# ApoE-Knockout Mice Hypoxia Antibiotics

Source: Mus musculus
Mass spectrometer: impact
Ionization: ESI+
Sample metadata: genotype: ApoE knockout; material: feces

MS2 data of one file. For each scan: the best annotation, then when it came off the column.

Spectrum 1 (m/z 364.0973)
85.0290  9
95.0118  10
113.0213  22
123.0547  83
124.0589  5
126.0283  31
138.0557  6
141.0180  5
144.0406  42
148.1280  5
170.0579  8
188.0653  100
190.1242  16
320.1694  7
C12H18N3O10+; most likely C12H17N3O10 as [M+H]+. No structure assigned. Likely class: Organooxygen compounds. Estimated probability 0.94. Eluted at 0.69 min.
Ranked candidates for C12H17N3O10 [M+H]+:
  O=C(O)C1OC(OCCn2c([N+](=O)[O-])cnc2CO)C(O)C(O)C1O: 0.48
  O=C(O)C1OC(OCc2ncc([N+](=O)[O-])n2CCO)C(O)C(O)C1O (in silico): 0.08
  none of these: 0.44
Peaks:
  188.0653 C6H10N3O4+ (loss of C6H8O6)
  141.0180 C6H5O4+
  126.0283 C4H4N3O2+
  123.0547 C6H7N2O+
  113.0213 C3H3N3O2+•
  95.0118 C5H3O2+
  85.0290 C4H5O2+

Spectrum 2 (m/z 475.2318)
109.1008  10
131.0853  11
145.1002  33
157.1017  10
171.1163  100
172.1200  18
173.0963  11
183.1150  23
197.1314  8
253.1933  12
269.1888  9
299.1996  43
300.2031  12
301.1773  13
C26H35O8+; most likely C26H34O8 as [M+H]+. No structure assigned. Estimated probability 0.90. Eluted at 2.43 min.
Peaks:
  301.1773 C19H25O3+ (loss of C7H10O5)
  299.1996 C20H27O2+ (loss of C6H8O6)
  269.1888 C19H25O+
  253.1933 C19H25+
  197.1314 C15H17+
  183.1150 C14H15+
  173.0963 C12H13O+
  171.1163 C13H15+
  145.1002 C11H13+
  131.0853 C10H11+
  109.1008 C8H13+

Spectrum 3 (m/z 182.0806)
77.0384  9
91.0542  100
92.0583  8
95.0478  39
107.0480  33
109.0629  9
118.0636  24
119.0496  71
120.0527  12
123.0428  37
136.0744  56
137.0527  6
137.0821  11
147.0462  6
Tentative: Tyrosine (C9H11NO3, [M+H]+), NC(Cc1ccc(O)cc1)C(=O)O, or a close isomer. Eluted at 0.42 min.
Peaks:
  136.0744 C8H10NO+ (loss of CH2O2)
  123.0428 C7H7O2+ (loss of C2H5NO)
  119.0496 C8H7O+ (loss of CH5NO2)
  118.0636 C8H8N+ (loss of CH2O2 + H2O)
  107.0480 C7H7O+ (loss of C2H5NO2)
  95.0478 C6H7O+ (loss of C3H5NO2)
  91.0542 C7H7+ (loss of C2H5NO3)
  77.0384 C6H5+ (loss of C3H7NO3)

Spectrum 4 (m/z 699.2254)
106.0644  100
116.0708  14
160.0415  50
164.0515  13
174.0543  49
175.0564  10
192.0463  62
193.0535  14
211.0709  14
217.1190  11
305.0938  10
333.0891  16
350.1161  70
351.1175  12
Ion formula C32H39N6O8S2+; adduct and structure open. Estimated probability 1.00. Eluted at 1.85 min.
Peaks:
  217.1190 C10H13N6+
  193.0535 C8H9N4S+
  192.0463 C10H10NOS+
  174.0543 C10H8NO2+
  164.0515 C9H10NS+
  160.0415 C6H10NO2S+
  116.0708 C5H10NO2+
  106.0644 C7H8N+

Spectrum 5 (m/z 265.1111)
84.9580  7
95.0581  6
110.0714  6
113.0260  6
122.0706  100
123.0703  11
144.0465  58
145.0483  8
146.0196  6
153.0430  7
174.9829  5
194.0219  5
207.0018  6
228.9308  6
Ion formula C12H17N4OS+; adduct and structure open. Likely class: Diazines. Estimated probability 1.00. Eluted at 0.38 min.
Peaks:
  144.0465 C6H10NOS+ (loss of C6H7N3)
  122.0706 C6H8N3+ (loss of C6H9NOS)
  110.0714 C5H8N3+ (loss of C7H9NOS)

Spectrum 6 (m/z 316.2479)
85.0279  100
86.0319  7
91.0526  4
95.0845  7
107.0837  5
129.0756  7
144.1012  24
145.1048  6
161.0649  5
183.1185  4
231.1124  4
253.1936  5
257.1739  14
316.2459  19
CAR 10:0, C17H33NO4, [M+H]+; acylcarnitine by its class-specific fragments. Eluted at 2.55 min.
Peaks:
  316.2459 C17H34NO4+ precursor
  257.1739 C14H25O4+ (loss of C3H9N)
  144.1012 C7H14NO2+ (loss of C10H20O2)
  95.0845 C7H11+
  85.0279 C4H5O2+

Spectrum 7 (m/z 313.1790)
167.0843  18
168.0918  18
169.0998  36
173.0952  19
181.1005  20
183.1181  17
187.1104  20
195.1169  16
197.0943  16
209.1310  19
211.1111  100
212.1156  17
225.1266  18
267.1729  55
C20H25O3+; most likely C20H24O3 as [M+H]+. No structure assigned. Estimated probability 0.87. Eluted at 2.23 min.
Ranked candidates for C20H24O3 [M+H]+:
  CCc1c(C)ccc2c1C(=O)CC1C3(C)CCCC21COC3=O: 0.26
  C=C(C)c1ccc2c(c1)C(=O)CC1C(C)(C(=O)O)CCCC21C (in silico): 0.08
  CCc1c(C)ccc2c1C(=O)CC1C3(C)CCCC21OCC3=O: 0.04
  none of these: 0.62
Peaks:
  267.1729 C19H23O+ (loss of CH2O2)
  225.1266 C16H17O+ (loss of C4H8O2)
  211.1111 C15H15O+ (loss of C5H10O2)
  209.1310 C16H17+ (loss of C4H8O3)
  197.0943 C14H13O+ (loss of C6H12O2)
  195.1169 C15H15+ (loss of C5H10O3)
  187.1104 C13H15O+ (loss of C7H10O2)
  181.1005 C14H13+ (loss of C6H12O3)
  173.0952 C12H13O+ (loss of C8H12O2)
  169.0998 C13H13+ (loss of C7H12O3)
  168.0918 C13H12+•
  167.0843 C13H11+ (loss of C7H14O3)

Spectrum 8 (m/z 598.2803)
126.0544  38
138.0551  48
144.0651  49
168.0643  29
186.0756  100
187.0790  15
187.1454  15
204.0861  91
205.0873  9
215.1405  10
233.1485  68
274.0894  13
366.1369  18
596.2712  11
C24H44N3O14+; most likely C24H43N3O14 as [M+H]+. No structure assigned. Likely class: Organooxygen compounds. Estimated probability 0.96. Eluted at 0.82 min.
Ranked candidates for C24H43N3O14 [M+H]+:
  CCC(C)C(NC(=O)C(N)C(C)OC1OC(CO)C(O)C(OC2OC(CO)C(O)C(O)C2O)C1NC(C)=O)C(=O)O (in silico): 0.08
  CC(=O)NC1C(OC(C)C(N)C(=O)NC(CC(C)C)C(=O)O)OC(CO)C(O)C1OC1OC(CO)C(O)C(O)C1O (in silico): 0.04
  none of these: 0.88
Peaks:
  366.1369 C14H24NO10+
  274.0894 C11H16NO7+
  233.1485 C10H21N2O4+
  204.0861 C8H14NO5+
  186.0756 C8H12NO4+
  168.0643 C8H10NO3+
  144.0651 C6H10NO3+
  138.0551 C7H8NO2+
  126.0544 C6H8NO2+

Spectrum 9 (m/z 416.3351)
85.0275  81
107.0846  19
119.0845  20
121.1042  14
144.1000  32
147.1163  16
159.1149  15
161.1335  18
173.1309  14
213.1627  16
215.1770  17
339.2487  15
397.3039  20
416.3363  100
Level 3: CAR 16:0;O | C23H45NO5 | [M+H]+. Eluted at 2.71 min.
Peaks:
  416.3363 C23H46NO5+ precursor
  215.1770 C16H23+
  213.1627 C16H21+
  173.1309 C13H17+
  147.1163 C11H15+
  119.0845 C9H11+
  107.0846 C8H11+
  85.0275 C4H5O2+

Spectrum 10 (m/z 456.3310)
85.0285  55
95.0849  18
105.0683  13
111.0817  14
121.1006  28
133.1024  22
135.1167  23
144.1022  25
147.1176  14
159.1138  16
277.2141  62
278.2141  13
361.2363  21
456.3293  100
[M+H]+ of CAR 18:2;O2, C25H45NO6 (rule-based lipid annotation). Only the carbons, unsaturation and extra oxygens of the chain are known. Eluted at 2.79 min.
Peaks:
  456.3293 C25H46NO6+ precursor
  361.2363 C22H33O4+ (loss of C3H13NO2)
  277.2141 C18H29O2+ (loss of C7H17NO4)
  144.1022 C7H14NO2+
  135.1167 C10H15+
  121.1006 C9H13+
  95.0849 C7H11+
  85.0285 C4H5O2+

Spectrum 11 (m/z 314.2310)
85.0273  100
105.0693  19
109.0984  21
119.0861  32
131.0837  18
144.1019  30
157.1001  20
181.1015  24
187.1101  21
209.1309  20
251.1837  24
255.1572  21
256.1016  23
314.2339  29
[M+H]+ of CAR 10:1, C17H31NO4 (rule-based lipid annotation). Eluted at 2.47 min.
Peaks:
  314.2339 C17H32NO4+ precursor
  255.1572 C14H23O4+ (loss of C3H9N)
  157.1001 C12H13+ (loss of C5H19NO4)
  144.1019 C7H14NO2+ (loss of C10H18O2)
  105.0693 C8H9+
  85.0273 C4H5O2+

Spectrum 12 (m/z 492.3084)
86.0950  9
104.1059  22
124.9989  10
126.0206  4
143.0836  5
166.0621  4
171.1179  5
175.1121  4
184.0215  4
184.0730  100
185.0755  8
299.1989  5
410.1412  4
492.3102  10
Level 3: LPC 16:2 | C24H46NO7P | [M+H]+. The chain is known only by its carbons and double bonds. Eluted at 3.01 min.
Peaks:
  492.3102 C24H47NO7P+ precursor
  184.0730 C5H15NO4P+
  124.9989 C2H6O4P+
  104.1059 C5H14NO+
  86.0950 C5H12N+

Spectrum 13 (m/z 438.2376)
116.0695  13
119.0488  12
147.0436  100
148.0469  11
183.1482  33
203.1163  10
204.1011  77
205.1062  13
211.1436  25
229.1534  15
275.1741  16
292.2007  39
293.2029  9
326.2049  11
Formula C25H31N3O4, ion [M+H]+. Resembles Dicoumaroyl Spermidine (c1cc(O)ccc1C=CC(=O)NCCCNCCCCNC(=O)C=Cc1ccc(O)cc1) but not peak for peak; possibly an isomer. Eluted at 2.02 min.
Peaks:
  292.2007 C16H26N3O2+ (loss of C9H6O2)
  275.1741 C16H23N2O2+ (loss of C9H9NO2)
  204.1011 C12H14NO2+
  203.1163 C12H15N2O+
  147.0436 C9H7O2+
  119.0488 C8H7O+

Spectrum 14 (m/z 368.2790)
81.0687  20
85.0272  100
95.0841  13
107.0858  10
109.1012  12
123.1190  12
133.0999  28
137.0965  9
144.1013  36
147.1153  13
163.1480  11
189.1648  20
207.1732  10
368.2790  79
acylcarnitine; CAR 14:2; C21H37NO4; [M+H]+. Double-bond position and branching are not determined. Eluted at 2.87 min.
Peaks:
  368.2790 C21H38NO4+ precursor
  207.1732 C14H23O+ (loss of C7H15NO3)
  163.1480 C12H19+
  147.1153 C11H15+
  144.1013 C7H14NO2+
  133.0999 C10H13+
  109.1012 C8H13+
  107.0858 C8H11+
  95.0841 C7H11+
  85.0272 C4H5O2+
  81.0687 C6H9+

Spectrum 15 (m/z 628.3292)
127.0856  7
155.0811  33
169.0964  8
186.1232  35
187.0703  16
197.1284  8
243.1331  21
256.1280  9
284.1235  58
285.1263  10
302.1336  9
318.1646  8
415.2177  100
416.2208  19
C27H46N7O10+; most likely C27H45N7O10 as [M+H]+. No structure assigned. Estimated probability 0.99. Eluted at 1.88 min.
Ranked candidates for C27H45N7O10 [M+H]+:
  CCC(C)C(NC(=O)C(CCC(=O)O)NC(=O)CNC(=O)C1CCCN1C(=O)C(NC(=O)C(N)CC(N)=O)C(C)C)C(=O)O (in silico): 0.08
  CC(C)CC(NC(=O)C(CCC(=O)O)NC(=O)CNC(=O)C1CCCN1C(=O)C(NC(=O)C(N)CC(N)=O)C(C)C)C(=O)O (in silico): 0.03
  none of these: 0.89
Peaks:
  415.2177 C18H31N4O7+
  197.1284 C10H17N2O2+
  187.0703 C7H11N2O4+
  186.1232 C8H16N3O2+
  169.0964 C8H13N2O2+
  155.0811 C7H11N2O2+
  127.0856 C6H11N2O+

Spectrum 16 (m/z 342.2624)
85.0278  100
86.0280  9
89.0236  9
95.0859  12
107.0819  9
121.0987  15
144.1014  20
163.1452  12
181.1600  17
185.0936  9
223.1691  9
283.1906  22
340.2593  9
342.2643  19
Lipid: CAR 12:1 (C19H35NO4, [M+H]+). Eluted at 2.68 min.
Peaks:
  283.1906 C16H27O4+ (loss of C3H9N)
  223.1691 C14H23O2+ (loss of C5H13NO2)
  144.1014 C7H14NO2+ (loss of C12H22O2)
  95.0859 C7H11+
  89.0236 C3H5O3+
  85.0278 C4H5O2+

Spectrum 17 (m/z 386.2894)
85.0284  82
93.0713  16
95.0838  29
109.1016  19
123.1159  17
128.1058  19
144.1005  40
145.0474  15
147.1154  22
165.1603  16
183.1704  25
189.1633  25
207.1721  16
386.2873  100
CAR 14:1;O, C21H39NO5, [M+H]+; acylcarnitine by its class-specific fragments. Only the carbons, unsaturation and extra oxygens of the chain are known. Eluted at 2.72 min.
Peaks:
  386.2873 C21H40NO5+ precursor
  207.1721 C14H23O+ (loss of C7H17NO4)
  189.1633 C14H21+ (loss of C7H19NO5)
  147.1154 C11H15+
  144.1005 C7H14NO2+
  128.1058 C7H14NO+
  123.1159 C9H15+
  109.1016 C8H13+
  85.0284 C4H5O2+

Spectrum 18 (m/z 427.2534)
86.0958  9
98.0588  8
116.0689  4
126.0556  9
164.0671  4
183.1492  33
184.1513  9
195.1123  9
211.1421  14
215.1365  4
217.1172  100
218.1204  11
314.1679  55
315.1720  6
C20H35N4O6+; most likely C20H34N4O6 as [M+H]+. No structure assigned. Likely class: Polypeptides. Estimated probability 0.95. Eluted at 1.64 min.
Ranked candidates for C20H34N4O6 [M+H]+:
  CC(C)CC(N)C(=O)N1CCCC1C(=O)N1CCCC1C(=O)NC(C(=O)O)C(C)O (in silico): 0.12
  CCC(C)C(N)C(=O)N1CCCC1C(=O)N1CCCC1C(=O)NC(C(=O)O)C(C)O (in silico): 0.08
  none of these: 0.80
Peaks:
  314.1679 C14H24N3O5+ (loss of C6H11NO)
  217.1172 C9H17N2O4+
  215.1365 C10H19N2O3+
  211.1421 C11H19N2O2+
  195.1123 C10H15N2O2+
  183.1492 C10H19N2O+
  98.0588 C5H8NO+
  86.0958 C5H12N+

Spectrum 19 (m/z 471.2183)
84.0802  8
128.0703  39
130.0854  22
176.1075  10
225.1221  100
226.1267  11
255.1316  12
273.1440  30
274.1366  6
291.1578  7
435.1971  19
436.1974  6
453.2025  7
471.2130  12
Ion formula C18H35N2O12+; adduct and structure open. Estimated probability 0.98. Eluted at 0.26 min.
Peaks:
  471.2130 C18H35N2O12+ precursor
  435.1971 C18H31N2O10+ (loss of 2 H2O)
  291.1578 C17H23O4+ (loss of CH12N2O8)
  273.1440 C12H21N2O5+ (loss of C6H14O7)
  255.1316 C12H19N2O4+
  225.1221 C11H17N2O3+
  130.0854 C6H12NO2+
  128.0703 C6H10NO2+
  84.0802 C5H10N+

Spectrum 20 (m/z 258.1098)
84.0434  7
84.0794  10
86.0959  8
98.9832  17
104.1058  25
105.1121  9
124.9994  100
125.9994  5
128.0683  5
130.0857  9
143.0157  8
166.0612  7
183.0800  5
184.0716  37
[M+H]+ of C8H20NO6P. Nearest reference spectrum Glycero-3-phosphocholine, C[N+](C)(C)CCOP(=O)([O-])OCC(O)CO; the fit is partial, so an isomer is as likely. Eluted at 0.25 min.
Peaks:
  184.0716 C5H15NO4P+ (loss of C3H6O2)
  166.0612 C5H13NO3P+ (loss of C3H8O3)
  124.9994 C2H6O4P+ (loss of C6H15NO2)
  104.1058 C5H14NO+ (loss of C3H7O5P)
  98.9832 H4O4P+ (loss of C8H17NO2)
  86.0959 C5H12N+ (loss of C3H9O6P)

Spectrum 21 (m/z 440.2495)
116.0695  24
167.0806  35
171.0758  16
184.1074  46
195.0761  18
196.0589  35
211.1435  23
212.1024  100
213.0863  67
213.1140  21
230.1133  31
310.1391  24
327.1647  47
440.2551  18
C20H34N5O6+; most likely C20H33N5O6 as [M+H]+. No structure assigned. Estimated probability 0.96. Eluted at 1.71 min.
Ranked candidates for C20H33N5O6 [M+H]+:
  CCC(C)C(N)C(=O)N1CCCC1C(=O)NC(CC(N)=O)C(=O)N1CCCC1C(=O)O (in silico): 0.08
  CC(C)CC(N)C(=O)N1CCCC1C(=O)NC(CC(N)=O)C(=O)N1CCCC1C(=O)O (in silico): 0.05
  none of these: 0.87
Peaks:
  327.1647 C14H23N4O5+ (loss of C6H11NO)
  310.1391 C14H20N3O5+ (loss of C6H14N2O)
  230.1133 C9H16N3O4+
  213.1140 C14H15NO+•
  213.0863 C9H13N2O4+
  212.1024 C9H14N3O3+
  211.1435 C11H19N2O2+
  196.0589 C9H10NO4+
  195.0761 C9H11N2O3+
  184.1074 C8H14N3O2+
  171.0758 C7H11N2O3+
  167.0806 C8H11N2O2+
  116.0695 C5H10NO2+

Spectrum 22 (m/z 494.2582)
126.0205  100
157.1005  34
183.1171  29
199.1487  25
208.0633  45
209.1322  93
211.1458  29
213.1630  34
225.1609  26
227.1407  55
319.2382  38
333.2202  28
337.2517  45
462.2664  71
Level 3: related to the [M+H-2H2O]+ ion of Taurocholic acid, CC(CCC(=O)NCCS(=O)(=O)O)C1CCC2C3C(O)CC4CC(O)CCC4(C)C3CC(O)C12C, with +O -H2 (+13.9793 Da). (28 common, 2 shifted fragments) That gives C26H40NO6S+. The scaffold is a hypothesis. Eluted at 2.24 min.
Peaks:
  337.2517 C24H33O+ (loss of C2H7NO5S)
  333.2202 C24H29O+ (loss of C2H11NO5S)
  227.1407 C16H19O+
  213.1630 C16H21+
  211.1458 C16H19+
  209.1322 C16H17+
  208.0633 C7H14NO4S+
  157.1005 C12H13+
  126.0205 C2H8NO3S+

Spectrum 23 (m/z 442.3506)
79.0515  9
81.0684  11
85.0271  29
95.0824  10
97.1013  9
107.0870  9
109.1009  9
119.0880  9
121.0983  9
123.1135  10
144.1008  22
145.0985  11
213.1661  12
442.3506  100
Lipid: CAR 18:1;O (C25H47NO5, [M+H]+). The places of the oxygens and of any double bond are not determined. Eluted at 2.85 min.
Peaks:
  442.3506 C25H48NO5+ precursor
  144.1008 C7H14NO2+
  109.1009 C8H13+
  97.1013 C7H13+
  85.0271 C4H5O2+
  81.0684 C6H9+

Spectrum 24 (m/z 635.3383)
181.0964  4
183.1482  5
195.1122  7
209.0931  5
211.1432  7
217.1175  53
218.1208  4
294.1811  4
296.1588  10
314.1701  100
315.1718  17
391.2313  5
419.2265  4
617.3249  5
C30H47N6O9+; most likely C30H46N6O9 as [M+H]+. No structure assigned. Likely class: Polypeptides. Estimated probability 0.92. Eluted at 1.91 min.
Ranked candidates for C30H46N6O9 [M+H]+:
  CC(C)CC(NC(=O)C1CCCN1C(=O)C1CCC(=O)N1)C(=O)N1CCCC1C(=O)N1CCCC1C(=O)NC(C(=O)O)C(C)O (in silico): 0.13
  CCC(C)C(NC(=O)C1CCCN1C(=O)C1CCC(=O)N1)C(=O)N1CCCC1C(=O)N1CCCC1C(=O)NC(C(=O)O)C(C)O (in silico): 0.03
  none of these: 0.84
Peaks:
  617.3249 C30H45N6O8+ (loss of H2O)
  314.1701 C14H24N3O5+
  296.1588 C14H22N3O4+
  211.1432 C11H19N2O2+
  195.1122 C10H15N2O2+
  183.1482 C10H19N2O+

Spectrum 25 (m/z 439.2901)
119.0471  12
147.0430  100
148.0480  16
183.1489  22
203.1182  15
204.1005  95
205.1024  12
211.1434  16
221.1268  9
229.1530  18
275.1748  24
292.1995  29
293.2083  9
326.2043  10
C22H39N4O5+; most likely C22H38N4O5 as [M+H]+. No structure assigned. Likely class: Polypeptides. Estimated probability 0.91. Eluted at 2.05 min.
Ranked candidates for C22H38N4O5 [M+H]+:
  CCC(C)C(N)C(=O)N1CCCC1C(=O)NC(CC(C)C)C(=O)N1CCCC1C(=O)O (in silico): 0.04
  CC(C)CC(N)C(=O)N1CCCC1C(=O)NC(CC(C)C)C(=O)N1CCCC1C(=O)O (in silico): 0.04
  CCC(C)C(N)C(=O)N1CCCC1C(=O)NC(C(=O)N1CCCC1C(=O)O)C(C)CC (in silico): 0.03
  none of these: 0.89
Peaks:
  326.2043 C16H28N3O4+ (loss of C6H11NO)
  292.1995 C16H26N3O2+ (loss of C6H13NO3)
  275.1748 C16H23N2O2+ (loss of C6H16N2O3)
  229.1530 C11H21N2O3+
  221.1268 C12H17N2O2+
  211.1434 C11H19N2O2+
  204.1005 C12H14NO2+
  183.1489 C10H19N2O+
  147.0430 C9H7O2+
  119.0471 C6H5N3+•

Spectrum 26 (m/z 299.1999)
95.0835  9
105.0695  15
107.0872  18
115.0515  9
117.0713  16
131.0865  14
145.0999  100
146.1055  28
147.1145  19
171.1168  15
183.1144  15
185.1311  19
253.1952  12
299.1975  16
Ion formula C20H27O2+; adduct and structure open. Estimated probability 0.99. Eluted at 2.91 min.
Peaks:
  299.1975 C20H27O2+ precursor
  253.1952 C19H25+ (loss of CH2O2)
  185.1311 C14H17+ (loss of C6H10O2)
  171.1168 C13H15+ (loss of C7H12O2)
  145.0999 C11H13+ (loss of C9H14O2)
  105.0695 C8H9+ (loss of C12H18O2)

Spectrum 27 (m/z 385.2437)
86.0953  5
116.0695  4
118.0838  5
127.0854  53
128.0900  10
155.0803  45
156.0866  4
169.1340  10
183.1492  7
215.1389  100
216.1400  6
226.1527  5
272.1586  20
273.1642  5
C18H33N4O5+; most likely C18H32N4O5 as [M+H]+. No structure assigned. Likely class: Polypeptides. Estimated probability 0.95. Eluted at 1.87 min.
Ranked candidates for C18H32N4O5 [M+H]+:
  CCC(C)C(N)C(=O)NCC(=O)N1CCCC1C(=O)NC(C(=O)O)C(C)C (in silico): 0.11
  CC(C)CC(N)C(=O)NCC(=O)N1CCCC1C(=O)NC(C(=O)O)C(C)C (in silico): 0.11
  none of these: 0.78
Peaks:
  272.1586 C12H22N3O4+ (loss of C6H11NO)
  226.1527 C11H20N3O2+ (loss of C7H13NO3)
  215.1389 C10H19N2O3+ (loss of C8H14N2O2)
  183.1492 C10H19N2O+
  155.0803 C7H11N2O2+
  127.0854 C6H11N2O+
  116.0695 C5H10NO2+
  86.0953 C5H12N+

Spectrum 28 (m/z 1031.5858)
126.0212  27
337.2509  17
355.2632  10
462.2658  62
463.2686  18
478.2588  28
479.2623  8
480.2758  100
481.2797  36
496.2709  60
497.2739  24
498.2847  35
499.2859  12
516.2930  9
Ion formula C52H91N2O14S2+; adduct and structure open. Likely class: Steroids and steroid derivatives. Estimated probability 1.00. Eluted at 2.21 min.
Peaks:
  126.0212 C2H8NO3S+

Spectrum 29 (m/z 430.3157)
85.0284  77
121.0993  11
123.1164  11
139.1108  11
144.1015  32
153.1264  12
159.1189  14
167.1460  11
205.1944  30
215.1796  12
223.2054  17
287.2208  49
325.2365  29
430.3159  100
CAR 16:1;O2, C23H43NO6, [M+H]+; acylcarnitine by its class-specific fragments. The places of the oxygens and of any double bond are not determined. Eluted at 2.65 min.
Peaks:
  430.3159 C23H44NO6+ precursor
  325.2365 C19H33O4+ (loss of C4H11NO2)
  287.2208 C16H31O4+ (loss of C7H13NO2)
  223.2054 C15H27O+
  215.1796 C16H23+
  205.1944 C15H25+
  153.1264 C10H17O+
  144.1015 C7H14NO2+
  139.1108 C9H15O+
  123.1164 C9H15+
  85.0284 C4H5O2+

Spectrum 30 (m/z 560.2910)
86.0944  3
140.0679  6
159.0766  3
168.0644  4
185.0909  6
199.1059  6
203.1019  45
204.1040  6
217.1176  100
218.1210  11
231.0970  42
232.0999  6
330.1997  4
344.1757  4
C24H42N5O10+; most likely C24H41N5O10 as [M+H]+. No structure assigned. Likely class: Polypeptides. Estimated probability 0.97. Eluted at 1.79 min.
Ranked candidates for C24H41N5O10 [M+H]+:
  CCC(C)C(NC(=O)C(CCC(=O)O)NC(=O)C(N)C(C)O)C(=O)N1CCCC1C(=O)NC(C(=O)O)C(C)O (in silico): 0.12
  CC(C)CC(NC(=O)C(CCC(=O)O)NC(=O)C(N)C(C)O)C(=O)N1CCCC1C(=O)NC(C(=O)O)C(C)O (in silico): 0.07
  none of these: 0.81
Peaks:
  344.1757 C10H26N5O8+
  231.0970 C9H15N2O5+
  217.1176 C9H17N2O4+
  203.1019 C8H15N2O4+
  199.1059 C9H15N2O3+
  185.0909 C8H13N2O3+
  168.0644 C8H10NO3+
